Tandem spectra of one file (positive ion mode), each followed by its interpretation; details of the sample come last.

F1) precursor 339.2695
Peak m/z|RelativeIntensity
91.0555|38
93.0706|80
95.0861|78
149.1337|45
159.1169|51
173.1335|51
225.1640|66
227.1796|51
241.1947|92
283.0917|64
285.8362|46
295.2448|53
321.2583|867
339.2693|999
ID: Best ion formula, uncertain: C24H35O+. RT 541 s.
Annotated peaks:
- 339.2693: C24H35O+ (precursor)
- 321.2583: C24H33+
- 227.1796: C17H23+
- 225.1640: C17H21+
- 173.1335: C13H17+
- 159.1169: C12H15+
- 149.1337: C11H17+
- 95.0861: C7H11+
- 93.0706: C7H9+
- 91.0555: C7H7+

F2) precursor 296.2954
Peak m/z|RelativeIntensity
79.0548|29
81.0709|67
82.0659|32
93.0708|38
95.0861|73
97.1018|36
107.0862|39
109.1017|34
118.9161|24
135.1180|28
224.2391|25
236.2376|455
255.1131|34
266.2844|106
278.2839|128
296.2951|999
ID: Composition C19H38NO+; not identified further. RT 557 s.
Annotated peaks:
- 296.2951: C19H38NO+ (precursor)
- 266.2844: C18H36N+
- 236.2376: C16H30N+
- 224.2391: C15H30N+
- 135.1180: C10H15+
- 109.1017: C8H13+
- 107.0862: C8H11+
- 97.1018: C7H13+
- 95.0861: C7H11+
- 93.0708: C7H9+
- 82.0659: C5H8N+
- 81.0709: C6H9+
- 79.0548: C6H7+

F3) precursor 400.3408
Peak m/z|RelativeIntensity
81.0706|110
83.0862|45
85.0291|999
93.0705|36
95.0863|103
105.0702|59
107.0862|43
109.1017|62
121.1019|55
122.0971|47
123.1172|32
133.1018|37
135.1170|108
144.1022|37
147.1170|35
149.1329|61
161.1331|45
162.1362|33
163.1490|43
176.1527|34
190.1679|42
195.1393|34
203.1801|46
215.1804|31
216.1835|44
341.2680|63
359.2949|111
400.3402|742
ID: Lipid: CAR 16:0 (C23H45NO4, [M+H]+). RT 587 s.
Annotated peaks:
- 400.3402: C23H46NO4+ (precursor)
- 203.1801: C15H23+
- 163.1490: C12H19+
- 161.1331: C12H17+
- 149.1329: C11H17+
- 135.1170: C10H15+
- 122.0971: C8H12N+
- 121.1019: C9H13+
- 109.1017: C8H13+
- 107.0862: C8H11+
- 105.0702: C8H9+
- 95.0863: C7H11+
- 85.0291: C4H5O2+
- 83.0862: C6H11+
- 81.0706: C6H9+

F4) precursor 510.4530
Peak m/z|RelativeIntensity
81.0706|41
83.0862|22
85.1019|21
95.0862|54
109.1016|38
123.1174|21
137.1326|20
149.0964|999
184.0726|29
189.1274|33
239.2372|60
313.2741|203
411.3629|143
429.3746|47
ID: The ion is best explained as C31H60NO4+. RT 591 s.
Annotated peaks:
- 429.3746: C29H49O2+
- 411.3629: C29H47O+
- 313.2741: C19H37O3+
- 239.2372: C16H31O+
- 149.0964: C10H13O+
- 95.0862: C7H11+
- 81.0706: C6H9+

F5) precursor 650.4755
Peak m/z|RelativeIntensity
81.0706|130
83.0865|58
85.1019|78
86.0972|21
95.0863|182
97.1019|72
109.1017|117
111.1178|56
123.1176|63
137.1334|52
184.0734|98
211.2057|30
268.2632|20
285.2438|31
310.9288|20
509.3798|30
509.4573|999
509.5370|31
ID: Composition C34H69NO8P+; not identified further. Class: Glycerophospholipids. RT 611 s.
Annotated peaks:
- 509.4573: C32H61O4+
- 184.0734: C5H15NO4P+
- 137.1334: C10H17+
- 123.1176: C9H15+
- 111.1178: C8H15+
- 109.1017: C8H13+
- 97.1019: C7H13+
- 95.0863: C7H11+
- 85.1019: C6H13+
- 83.0865: C6H11+
- 81.0706: C6H9+

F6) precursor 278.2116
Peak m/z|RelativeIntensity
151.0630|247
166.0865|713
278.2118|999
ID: [M+H]+, C17H27NO2, CCCCC(CC)COC(=O)c1ccc(N(C)C)cc1, 2-Ethylhexyl 4-(dimethylamino)benzoate [level 2] Ambiguous: Terbucarb (CNC(=O)Oc1c(C(C)(C)C)cc(C)cc1C(C)(C)C) fits too. RT 626 s.
Annotated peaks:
- 278.2118: C17H28NO2+ (precursor)
- 166.0865: C9H12NO2+
- 151.0630: C8H9NO2+•

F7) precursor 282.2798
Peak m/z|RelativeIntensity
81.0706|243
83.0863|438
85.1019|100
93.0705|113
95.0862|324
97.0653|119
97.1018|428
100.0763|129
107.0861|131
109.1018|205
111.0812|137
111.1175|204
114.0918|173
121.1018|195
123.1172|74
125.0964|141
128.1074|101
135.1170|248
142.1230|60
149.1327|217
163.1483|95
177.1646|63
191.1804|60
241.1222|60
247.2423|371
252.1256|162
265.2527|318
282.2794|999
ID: Composition C18H36NO+; not identified further. Possibly formed in the source. RT 628 s.
Annotated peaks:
- 282.2794: C18H36NO+ (precursor)
- 265.2527: C18H33O+
- 247.2423: C18H31+
- 149.1327: C11H17+
- 142.1230: C8H16NO+
- 135.1170: C10H15+
- 128.1074: C7H14NO+
- 125.0964: C8H13O+
- 123.1172: C9H15+
- 121.1018: C9H13+
- 114.0918: C6H12NO+
- 111.1175: C8H15+
- 111.0812: C7H11O+
- 109.1018: C8H13+
- 107.0861: C8H11+
- 100.0763: C5H10NO+
- 97.1018: C7H13+
- 97.0653: C6H9O+
- 95.0862: C7H11+
- 93.0705: C7H9+
- 85.1019: C6H13+
- 83.0863: C6H11+
- 81.0706: C6H9+

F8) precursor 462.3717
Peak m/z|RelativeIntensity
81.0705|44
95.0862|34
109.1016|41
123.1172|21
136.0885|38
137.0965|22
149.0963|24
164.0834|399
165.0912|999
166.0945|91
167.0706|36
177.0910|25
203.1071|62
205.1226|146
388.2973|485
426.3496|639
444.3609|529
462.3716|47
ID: The ion is best explained as C25H53NO4P+. RT 630 s.
Annotated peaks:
- 462.3716: C25H53NO4P+ (precursor)
- 444.3609: C25H51NO3P+
- 109.1016: C8H13+
- 81.0705: C6H9+

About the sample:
Source: Mus musculus
Acquired on: Q Exactive
Study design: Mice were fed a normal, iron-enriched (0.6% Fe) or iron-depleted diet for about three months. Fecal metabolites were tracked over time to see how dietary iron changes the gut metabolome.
Sample: health: healthy; treatment: normal chow diet (control); method: C18 reverse phase, positive ESI, Q Exactive; time: day 96; extract: methanol-water (4:1); material: feces
Data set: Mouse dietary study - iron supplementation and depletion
